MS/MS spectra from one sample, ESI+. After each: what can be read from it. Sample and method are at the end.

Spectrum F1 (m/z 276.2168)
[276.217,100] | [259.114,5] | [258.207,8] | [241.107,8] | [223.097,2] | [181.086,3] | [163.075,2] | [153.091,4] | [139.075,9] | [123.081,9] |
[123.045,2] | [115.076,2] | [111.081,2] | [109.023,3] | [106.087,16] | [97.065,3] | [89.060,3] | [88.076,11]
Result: Best ion formula, uncertain: C14H30NO4+. Retention time: 3.9 min.
Annotated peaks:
- 88.076 C4H10NO+
- 97.065 C6H9O+
- 106.087 C4H12NO2+
- 111.081 C7H11O+
- 115.076 C6H11O2+
- 123.045 C7H7O2+
- 123.081 C8H11O+
- 139.075 C8H11O2+
- 258.207 C14H28NO3+ loss of H2O
- 276.217 C14H30NO4+ (precursor)

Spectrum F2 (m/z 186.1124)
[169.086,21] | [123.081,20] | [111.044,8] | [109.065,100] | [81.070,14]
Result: The ion is C9H16NO3+. Retention time: 4.0 min.
Annotated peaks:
- 81.070 C6H9+
- 109.065 C7H9O+ loss of C2H7NO2
- 111.044 C6H7O2+ loss of C3H9NO
- 123.081 C8H11O+ loss of CH5NO2
- 169.086 C9H13O3+ loss of NH3

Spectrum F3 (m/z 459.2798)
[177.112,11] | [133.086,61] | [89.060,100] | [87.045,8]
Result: The ion is C20H43O11+. Retention time: 4.0 min.
Annotated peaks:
- 87.045 C4H7O2+
- 89.060 C4H9O2+
- 133.086 C6H13O3+
- 177.112 C8H17O4+

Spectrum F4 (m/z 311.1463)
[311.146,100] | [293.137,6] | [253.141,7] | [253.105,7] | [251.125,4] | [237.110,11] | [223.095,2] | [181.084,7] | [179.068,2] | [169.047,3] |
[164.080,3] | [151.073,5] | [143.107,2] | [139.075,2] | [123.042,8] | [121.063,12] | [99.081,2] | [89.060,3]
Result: Likely formula C14H24O6 ([M+Na]+, ion C14H24NaO6+). Retention time: 4.0 min.
Annotated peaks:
- 89.060 C4H9O2+
- 99.081 C6H11O+
- 121.063 C6H10NaO+
- 123.042 C5H8NaO2+
- 139.075 C8H11O2+
- 143.107 C8H15O2+
- 151.073 C7H12NaO2+
- 169.047 C6H10NaO4+
- 179.068 C8H12NaO3+
- 181.084 C8H14NaO3+
- 223.095 C10H16NaO4+ loss of C4H8O2
- 237.110 C11H18NaO4+ loss of C3H6O2
- 251.125 C12H20NaO4+ loss of C2H4O2
- 253.105 C11H18NaO5+ loss of C3H6O
- 253.141 C12H22NaO4+ loss of C2H2O2
- 293.137 C14H22NaO5+ loss of H2O
- 311.146 C14H24NaO6+ (precursor)

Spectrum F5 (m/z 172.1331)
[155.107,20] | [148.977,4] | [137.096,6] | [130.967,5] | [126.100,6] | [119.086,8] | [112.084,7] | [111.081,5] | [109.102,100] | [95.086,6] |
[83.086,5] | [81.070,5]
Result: Likely formula C9H14O2 ([M+NH4]+, ion C9H18NO2+). Retention time: 4.1 min.
Annotated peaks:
- 81.070 C6H9+ loss of C3H9NO2
- 83.086 C6H11+ loss of C3H7NO2
- 95.086 C7H11+ loss of C2H7NO2
- 109.102 C8H13+ loss of CH5NO2
- 111.081 C7H11O+ loss of C2H7NO
- 119.086 C9H11+ loss of 2 H2O + NH3
- 137.096 C9H13O+ loss of H2O + NH3
- 155.107 C9H15O2+ loss of NH3

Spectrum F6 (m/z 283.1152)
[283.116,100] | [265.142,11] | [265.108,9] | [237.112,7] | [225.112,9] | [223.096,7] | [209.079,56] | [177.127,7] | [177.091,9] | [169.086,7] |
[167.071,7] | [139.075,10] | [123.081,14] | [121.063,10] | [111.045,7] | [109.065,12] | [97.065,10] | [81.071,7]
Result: Likely formula C12H20O6 ([M+Na]+, ion C12H20NaO6+). Retention time: 4.3 min.
Annotated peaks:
- 81.071 C6H9+
- 97.065 C6H9O+
- 109.065 C7H9O+
- 111.045 C6H7O2+
- 121.063 C6H10NaO+
- 123.081 C8H11O+
- 139.075 C8H11O2+
- 167.071 C9H11O3+
- 169.086 C9H13O3+
- 177.091 C11H13O2+
- 209.079 C9H14NaO4+ loss of C3H6O2
- 225.112 C12H17O4+ loss of H3NaO2
- 283.116 C12H20NaO6+ (precursor)

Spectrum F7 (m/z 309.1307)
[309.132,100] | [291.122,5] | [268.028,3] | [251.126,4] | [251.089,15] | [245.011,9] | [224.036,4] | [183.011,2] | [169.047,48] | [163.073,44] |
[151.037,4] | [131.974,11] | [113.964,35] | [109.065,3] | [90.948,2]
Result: Likely formula C14H22O6 ([M+Na]+, ion C14H22NaO6+). Retention time: 4.4 min.
Annotated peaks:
- 109.065 C7H9O+
- 151.037 C6H8NaO3+
- 163.073 C8H12NaO2+
- 169.047 C6H10NaO4+
- 251.089 C11H16NaO5+ loss of C3H6O
- 251.126 C12H20NaO4+ loss of C2H2O2
- 291.122 C14H20NaO5+ loss of H2O
- 309.132 C14H22NaO6+ (precursor)

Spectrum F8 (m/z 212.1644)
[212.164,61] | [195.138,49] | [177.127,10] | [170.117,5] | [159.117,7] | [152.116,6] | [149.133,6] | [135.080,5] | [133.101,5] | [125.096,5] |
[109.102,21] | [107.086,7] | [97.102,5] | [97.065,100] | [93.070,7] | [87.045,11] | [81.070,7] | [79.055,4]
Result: The ion is C12H22NO2+. Retention time: 4.4 min.
Annotated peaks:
- 79.055 C6H7+
- 81.070 C6H9+
- 87.045 C4H7O2+
- 93.070 C7H9+
- 97.065 C6H9O+
- 97.102 C7H13+
- 107.086 C8H11+
- 109.102 C8H13+
- 125.096 C8H13O+ loss of C4H9NO
- 133.101 C10H13+ loss of C2H9NO2
- 135.080 C9H11O+ loss of C3H11NO
- 149.133 C11H17+ loss of CH5NO2
- 159.117 C12H15+ loss of 2 H2O + NH3
- 170.117 C9H16NO2+ loss of C3H6
- 177.127 C12H17O+ loss of H2O + NH3
- 195.138 C12H19O2+ loss of NH3
- 212.164 C12H22NO2+ (precursor)

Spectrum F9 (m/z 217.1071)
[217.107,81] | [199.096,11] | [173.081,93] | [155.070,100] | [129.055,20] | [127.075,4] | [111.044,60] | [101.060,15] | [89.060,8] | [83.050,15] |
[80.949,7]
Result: The ion is C10H17O5+. Retention time: 4.5 min.
Annotated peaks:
- 83.050 C5H7O+
- 89.060 C4H9O2+
- 101.060 C5H9O2+
- 111.044 C6H7O2+
- 127.075 C7H11O2+ loss of C3H6O3
- 129.055 C6H9O3+ loss of C4H8O2
- 155.070 C8H11O3+ loss of C2H6O2
- 173.081 C8H13O4+ loss of C2H4O
- 199.096 C10H15O4+ loss of H2O
- 217.107 C10H17O5+ (precursor)

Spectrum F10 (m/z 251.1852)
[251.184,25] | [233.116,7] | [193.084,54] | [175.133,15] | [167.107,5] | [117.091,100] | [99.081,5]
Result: Likely formula C12H26O5 ([M+H]+, ion C12H27O5+). Retention time: 4.5 min.
Possible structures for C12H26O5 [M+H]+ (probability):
- Tetrapropylene glycol, CC(O)COC(C)COC(C)COC(C)CO 0.45
- CC(O)COC(C)COCC(C)OCC(C)O 0.08
- CC(O)COCC(C)OC(C)COCC(C)O 0.07
- 1-[2-[2-(2-hydroxypropoxy)propoxy]propoxy]propan-2-ol, CC(O)COCC(C)OCC(C)OCC(C)O 0.05
- CC(CO)OC(C)COCC(C)OC(C)CO (in silico) 0.03
- other 0.32
Annotated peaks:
- 99.081 C6H11O+
- 117.091 C6H13O2+
- 167.107 C10H15O2+ loss of C2H12O3
- 175.133 C9H19O3+ loss of C3H8O2
- 251.184 C12H27O5+ (precursor)

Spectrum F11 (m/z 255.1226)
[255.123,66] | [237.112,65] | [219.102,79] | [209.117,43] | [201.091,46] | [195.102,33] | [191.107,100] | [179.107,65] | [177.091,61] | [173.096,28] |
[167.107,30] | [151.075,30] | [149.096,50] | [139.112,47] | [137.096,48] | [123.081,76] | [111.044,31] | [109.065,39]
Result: The ion is C13H19O5+. Retention time: 4.5 min.
Annotated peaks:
- 109.065 C7H9O+
- 111.044 C6H7O2+
- 123.081 C8H11O+
- 137.096 C9H13O+
- 139.112 C9H15O+
- 149.096 C10H13O+
- 151.075 C9H11O2+
- 167.107 C10H15O2+ loss of C3H4O3
- 173.096 C12H13O+ loss of CH6O4
- 177.091 C11H13O2+ loss of C2H6O3
- 179.107 C11H15O2+ loss of C2H4O3
- 191.107 C12H15O2+ loss of CH2O2 + H2O
- 195.102 C11H15O3+ loss of C2H4O2
- 201.091 C13H13O2+ loss of 3 H2O
- 209.117 C12H17O3+ loss of CH2O2
- 219.102 C13H15O3+ loss of 2 H2O
- 237.112 C13H17O4+ loss of H2O
- 255.123 C13H19O5+ (precursor)

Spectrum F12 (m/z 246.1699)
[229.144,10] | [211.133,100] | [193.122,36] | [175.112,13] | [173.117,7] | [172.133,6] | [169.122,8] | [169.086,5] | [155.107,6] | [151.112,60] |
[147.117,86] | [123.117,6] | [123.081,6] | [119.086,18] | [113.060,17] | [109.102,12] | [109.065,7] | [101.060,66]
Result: The ion is C12H24NO4+. Retention time: 4.5 min.
Annotated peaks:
- 101.060 C5H9O2+
- 109.065 C7H9O+
- 109.102 C8H13+
- 113.060 C6H9O2+
- 119.086 C9H11+
- 123.081 C8H11O+
- 123.117 C9H15+
- 147.117 C11H15+ loss of CH9NO4
- 151.112 C10H15O+ loss of C2H9NO3
- 155.107 C9H15O2+ loss of C3H9NO2
- 169.086 C9H13O3+ loss of C3H11NO
- 169.122 C10H17O2+ loss of C2H7NO2
- 172.133 C9H18NO2+ loss of C3H6O2
- 173.117 C9H17O3+ loss of C3H7NO
- 175.112 C12H15O+ loss of H9NO3
- 193.122 C12H17O2+ loss of 2 H2O + NH3
- 211.133 C12H19O3+ loss of H2O + NH3
- 229.144 C12H21O4+ loss of NH3

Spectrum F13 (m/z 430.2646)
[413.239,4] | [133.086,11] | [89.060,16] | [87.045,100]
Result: Likely formula C18H36O10 ([M+NH4]+, ion C18H40NO10+). Retention time: 4.5 min.
Possible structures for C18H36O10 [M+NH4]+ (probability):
- CC(=O)OCCOCCOCCOCCOCCOCCOCCOCCO (in silico) 0.19
- OCCOCCOCCOC=COCCOCCOCCOCCOCCO 0.04
- other 0.77
Annotated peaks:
- 87.045 C4H7O2+
- 89.060 C4H9O2+
- 133.086 C6H13O3+
- 413.239 C18H37O10+ loss of NH3

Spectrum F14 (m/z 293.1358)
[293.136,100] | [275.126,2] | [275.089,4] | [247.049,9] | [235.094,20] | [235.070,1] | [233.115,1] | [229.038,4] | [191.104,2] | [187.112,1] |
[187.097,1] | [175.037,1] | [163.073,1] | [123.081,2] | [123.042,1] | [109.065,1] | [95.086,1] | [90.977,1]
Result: Likely formula C14H22O5 ([M+Na]+, ion C14H22NaO5+). Retention time: 4.5 min.
Annotated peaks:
- 95.086 C7H11+
- 109.065 C7H9O+
- 123.042 C5H8NaO2+
- 123.081 C8H11O+
- 163.073 C8H12NaO2+
- 175.037 C8H8NaO3+
- 187.097 C9H15O4+
- 187.112 C13H15O+
- 191.104 C10H16NaO2+
- 233.115 C12H18NaO3+ loss of C2H4O2
- 235.094 C11H16NaO4+ loss of C3H6O
- 275.126 C14H20NaO4+ loss of H2O
- 293.136 C14H22NaO5+ (precursor)

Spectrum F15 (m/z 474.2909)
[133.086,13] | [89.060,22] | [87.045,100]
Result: Likely formula C20H40O11 ([M+NH4]+, ion C20H44NO11+). Likely class: Organooxygen compounds. Retention time: 4.7 min.
Possible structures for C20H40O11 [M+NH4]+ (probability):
- CC(=O)OCCOCCOCCOCCOCCOCCOCCOCCOCCO (in silico) 0.23
- other 0.77
Annotated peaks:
- 87.045 C4H7O2+
- 89.060 C4H9O2+
- 133.086 C6H13O3+

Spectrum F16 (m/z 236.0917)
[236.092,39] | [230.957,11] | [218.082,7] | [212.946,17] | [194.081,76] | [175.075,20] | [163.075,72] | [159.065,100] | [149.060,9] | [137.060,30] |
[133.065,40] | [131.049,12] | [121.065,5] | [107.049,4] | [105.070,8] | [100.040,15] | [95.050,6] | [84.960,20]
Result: The ion is C12H14NO4+. Retention time: 4.7 min.
Annotated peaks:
- 95.050 C6H7O+
- 100.040 C4H6NO2+
- 105.070 C8H9+
- 107.049 C7H7O+
- 121.065 C8H9O+
- 131.049 C9H7O+
- 133.065 C9H9O+
- 137.060 C8H9O2+ loss of C4H5NO2
- 149.060 C9H9O2+ loss of C3H5NO2
- 159.065 C7H11O4+ loss of C5H3N
- 163.075 C10H11O2+ loss of C2H3NO2
- 175.075 C11H11O2+ loss of CH3NO2
- 194.081 C10H12NO3+ loss of C2H2O
- 218.082 C12H12NO3+ loss of H2O
- 236.092 C12H14NO4+ (precursor)

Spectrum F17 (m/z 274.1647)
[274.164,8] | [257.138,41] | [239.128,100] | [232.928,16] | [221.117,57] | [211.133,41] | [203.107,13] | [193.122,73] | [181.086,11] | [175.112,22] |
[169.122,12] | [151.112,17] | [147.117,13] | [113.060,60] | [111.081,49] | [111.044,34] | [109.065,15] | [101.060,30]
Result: The ion is C13H24NO5+. Retention time: 4.9 min.
Annotated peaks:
- 101.060 C5H9O2+
- 109.065 C7H9O+
- 111.044 C6H7O2+
- 111.081 C7H11O+
- 113.060 C6H9O2+
- 147.117 C11H15+
- 151.112 C10H15O+
- 169.122 C10H17O2+
- 175.112 C12H15O+ loss of CH9NO4
- 181.086 C10H13O3+ loss of C3H11NO2
- 193.122 C12H17O2+ loss of CH7NO3
- 203.107 C13H15O2+ loss of H9NO3
- 211.133 C12H19O3+ loss of CH5NO2
- 221.117 C13H17O3+ loss of 2 H2O + NH3
- 239.128 C13H19O4+ loss of H2O + NH3
- 257.138 C13H21O5+ loss of NH3
- 274.164 C13H24NO5+ (precursor)

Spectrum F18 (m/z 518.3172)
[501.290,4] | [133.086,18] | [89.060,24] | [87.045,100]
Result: Likely formula C22H44O12 ([M+NH4]+, ion C22H48NO12+). Retention time: 4.9 min.
Possible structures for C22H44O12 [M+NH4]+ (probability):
- CC(=O)OCCOCCOCCOCCOCCOCCOCCOCCOCCOCCO (in silico) 0.21
- COC(=O)CCOCCOCCOCCOCCOCCOCCOCCOCCOCCO 0.03
- other 0.76
Annotated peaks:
- 87.045 C4H7O2+
- 89.060 C4H9O2+
- 133.086 C6H13O3+

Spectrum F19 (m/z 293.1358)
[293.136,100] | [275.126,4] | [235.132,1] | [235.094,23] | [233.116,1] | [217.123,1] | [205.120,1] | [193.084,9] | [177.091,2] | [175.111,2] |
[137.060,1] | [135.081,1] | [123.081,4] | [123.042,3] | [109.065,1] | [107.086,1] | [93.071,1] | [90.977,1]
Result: Likely formula C14H22O5 ([M+Na]+, ion C14H22NaO5+). Retention time: 5.1 min.
Annotated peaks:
- 93.071 C7H9+
- 107.086 C8H11+
- 109.065 C7H9O+
- 123.042 C5H8NaO2+
- 123.081 C8H11O+
- 135.081 C9H11O+
- 137.060 C8H9O2+
- 177.091 C11H13O2+
- 193.084 C9H14NaO3+
- 205.120 C11H18NaO2+ loss of C3H4O3
- 217.123 C14H17O2+ loss of H5NaO3
- 233.116 C12H18NaO3+ loss of C2H4O2
- 235.094 C11H16NaO4+ loss of C3H6O
- 235.132 C12H20NaO3+ loss of C2H2O2
- 275.126 C14H20NaO4+ loss of H2O
- 293.136 C14H22NaO5+ (precursor)

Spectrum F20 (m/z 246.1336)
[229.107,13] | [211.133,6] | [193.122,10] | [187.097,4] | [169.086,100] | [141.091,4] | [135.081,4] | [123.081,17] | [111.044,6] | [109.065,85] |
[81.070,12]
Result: Likely formula C11H16O5 ([M+NH4]+, ion C11H20NO5+). Retention time: 5.1 min.
Annotated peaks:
- 81.070 C6H9+
- 109.065 C7H9O+
- 111.044 C6H7O2+
- 123.081 C8H11O+
- 135.081 C9H11O+
- 141.091 C8H13O2+
- 169.086 C9H13O3+ loss of C2H7NO2
- 187.097 C9H15O4+ loss of C2H5NO
- 229.107 C11H17O5+ loss of NH3

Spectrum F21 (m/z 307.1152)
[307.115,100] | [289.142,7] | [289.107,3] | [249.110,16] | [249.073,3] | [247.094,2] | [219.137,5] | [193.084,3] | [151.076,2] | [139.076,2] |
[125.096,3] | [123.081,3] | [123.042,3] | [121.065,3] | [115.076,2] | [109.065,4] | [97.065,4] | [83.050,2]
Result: Likely formula C14H20O6 ([M+Na]+, ion C14H20NaO6+). Retention time: 5.1 min.
Annotated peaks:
- 83.050 C5H7O+
- 97.065 C6H9O+
- 109.065 C7H9O+
- 115.076 C6H11O2+
- 121.065 C8H9O+
- 123.042 C5H8NaO2+
- 123.081 C8H11O+
- 125.096 C8H13O+
- 139.076 C8H11O2+
- 151.076 C9H11O2+
- 193.084 C9H14NaO3+
- 219.137 C12H20NaO2+ loss of C2O4
- 247.094 C12H16NaO4+ loss of C2H4O2
- 249.110 C12H18NaO4+ loss of C2H2O2
- 307.115 C14H20NaO6+ (precursor)

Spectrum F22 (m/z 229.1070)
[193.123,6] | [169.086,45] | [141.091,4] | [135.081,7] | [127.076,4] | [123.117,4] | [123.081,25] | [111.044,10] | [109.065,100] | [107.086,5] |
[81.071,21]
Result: Likely formula C11H16O5 ([M+H]+, ion C11H17O5+). Retention time: 5.1 min.
Annotated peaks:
- 81.071 C6H9+
- 107.086 C8H11+
- 109.065 C7H9O+
- 111.044 C6H7O2+
- 123.081 C8H11O+
- 123.117 C9H15+
- 127.076 C7H11O2+
- 135.081 C9H11O+ loss of C2H6O4
- 141.091 C8H13O2+ loss of C3H4O3
- 169.086 C9H13O3+ loss of C2H4O2

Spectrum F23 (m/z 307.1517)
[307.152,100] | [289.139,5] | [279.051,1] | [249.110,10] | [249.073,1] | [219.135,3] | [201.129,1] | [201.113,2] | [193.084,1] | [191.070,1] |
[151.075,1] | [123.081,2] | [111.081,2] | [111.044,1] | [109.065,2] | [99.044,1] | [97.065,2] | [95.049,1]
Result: The ion is C15H24NaO5+. Retention time: 5.2 min.
Annotated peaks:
- 95.049 C6H7O+
- 97.065 C6H9O+
- 99.044 C5H7O2+
- 109.065 C7H9O+
- 111.044 C6H7O2+
- 111.081 C7H11O+
- 123.081 C8H11O+
- 151.075 C9H11O2+
- 193.084 C9H14NaO3+
- 201.113 C10H17O4+
- 219.135 C12H20NaO2+ loss of C3H4O3
- 249.073 C11H14NaO5+ loss of C4H10
- 249.110 C12H18NaO4+ loss of C3H6O
- 307.152 C15H24NaO5+ (precursor)

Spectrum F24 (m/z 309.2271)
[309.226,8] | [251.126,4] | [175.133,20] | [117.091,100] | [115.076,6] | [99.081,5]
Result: The ion is C15H33O6+. Retention time: 5.4 min.
Annotated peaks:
- 99.081 C6H11O+
- 115.076 C6H11O2+
- 117.091 C6H13O2+
- 175.133 C9H19O3+
- 309.226 C15H33O6+ (precursor)

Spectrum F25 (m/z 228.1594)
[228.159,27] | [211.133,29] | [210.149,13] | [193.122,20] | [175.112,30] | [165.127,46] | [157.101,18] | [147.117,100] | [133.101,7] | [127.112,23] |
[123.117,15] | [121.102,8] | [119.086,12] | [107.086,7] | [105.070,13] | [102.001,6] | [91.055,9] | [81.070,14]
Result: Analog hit: a known compound | NC(CCCCCC(=O)O)CCCCC(=O)O | [M+H]+ | delta -18.0106 | -H2O. That gives C12H22NO3+. Treat the relationship as a lead only. Retention time: 5.4 min.
Annotated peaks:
- 81.070 C6H9+
- 91.055 C7H7+
- 105.070 C8H9+
- 107.086 C8H11+
- 119.086 C9H11+
- 121.102 C9H13+
- 123.117 C9H15+
- 133.101 C10H13+ loss of C2H9NO3
- 147.117 C11H15+ loss of CH7NO3
- 157.101 C12H13+ loss of H9NO3
- 165.127 C11H17O+ loss of CH5NO2
- 175.112 C12H15O+ loss of 2 H2O + NH3
- 193.122 C12H17O2+ loss of H2O + NH3
- 211.133 C12H19O3+ loss of NH3
- 228.159 C12H22NO3+ (precursor)

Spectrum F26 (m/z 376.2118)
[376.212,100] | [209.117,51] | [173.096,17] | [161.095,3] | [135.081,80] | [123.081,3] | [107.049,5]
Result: The ion is C21H30NO5+. Retention time: 5.5 min.
Annotated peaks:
- 107.049 C7H7O+
- 123.081 C8H11O+
- 135.081 C9H11O+
- 173.096 C12H13O+
- 209.117 C12H17O3+
- 376.212 C21H30NO5+ (precursor)

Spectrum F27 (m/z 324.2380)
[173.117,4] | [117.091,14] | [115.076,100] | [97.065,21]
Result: Likely formula C15H30O6 ([M+NH4]+, ion C15H34NO6+). Retention time: 5.5 min.
Annotated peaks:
- 97.065 C6H9O+
- 115.076 C6H11O2+
- 117.091 C6H13O2+
- 173.117 C9H17O3+

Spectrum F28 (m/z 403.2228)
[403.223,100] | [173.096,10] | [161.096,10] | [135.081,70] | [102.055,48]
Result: Likely formula C22H30N2O5 ([M+H]+, ion C22H31N2O5+). Likely class: Benzene and substituted derivatives. Retention time: 5.5 min.
Possible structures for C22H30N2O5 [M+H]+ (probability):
- CC(C)(c1ccc(OCC(O)CN)cc1)c1ccc(OCC(O)CNC=O)cc1 (in silico) 0.12
- other 0.88
Annotated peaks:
- 102.055 C4H8NO2+
- 135.081 C9H11O+
- 161.096 C11H13O+
- 173.096 C12H13O+
- 403.223 C22H31N2O5+ (precursor)

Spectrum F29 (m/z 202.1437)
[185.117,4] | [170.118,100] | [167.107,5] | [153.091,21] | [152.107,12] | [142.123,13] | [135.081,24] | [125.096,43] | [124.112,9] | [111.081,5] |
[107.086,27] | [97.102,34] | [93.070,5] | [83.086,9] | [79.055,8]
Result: Likely formula C10H19NO3 ([M+H]+, ion C10H20NO3+). Retention time: 5.5 min.
Possible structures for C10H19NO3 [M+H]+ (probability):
- methyl 9-amino-9-oxononanoate, COC(=O)CCCCCCCC(N)=O 0.42
- 10-amino-10-oxodecanoic acid, NC(=O)CCCCCCCCC(=O)O 0.03
- 8-amino-3,6-dimethyl-8-oxooctanoic acid, CC(CCC(C)CC(=O)O)CC(N)=O 0.03
- other 0.52
Annotated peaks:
- 79.055 C6H7+
- 83.086 C6H11+
- 93.070 C7H9+
- 97.102 C7H13+
- 107.086 C8H11+ loss of C2H9NO3
- 111.081 C7H11O+ loss of C3H9NO2
- 124.112 C8H14N+ loss of C2H6O3
- 125.096 C8H13O+ loss of C2H7NO2
- 135.081 C9H11O+ loss of CH9NO2
- 142.123 C8H16NO+ loss of C2H4O2
- 152.107 C9H14NO+ loss of CH6O2
- 153.091 C9H13O2+ loss of CH7NO
- 167.107 C10H15O2+ loss of H2O + NH3
- 170.118 C9H16NO2+ loss of CH4O
- 185.117 C10H17O3+ loss of NH3

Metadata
Mass spectrometer: Q Exactive
Run details: method: positive mode; run type: blank
Data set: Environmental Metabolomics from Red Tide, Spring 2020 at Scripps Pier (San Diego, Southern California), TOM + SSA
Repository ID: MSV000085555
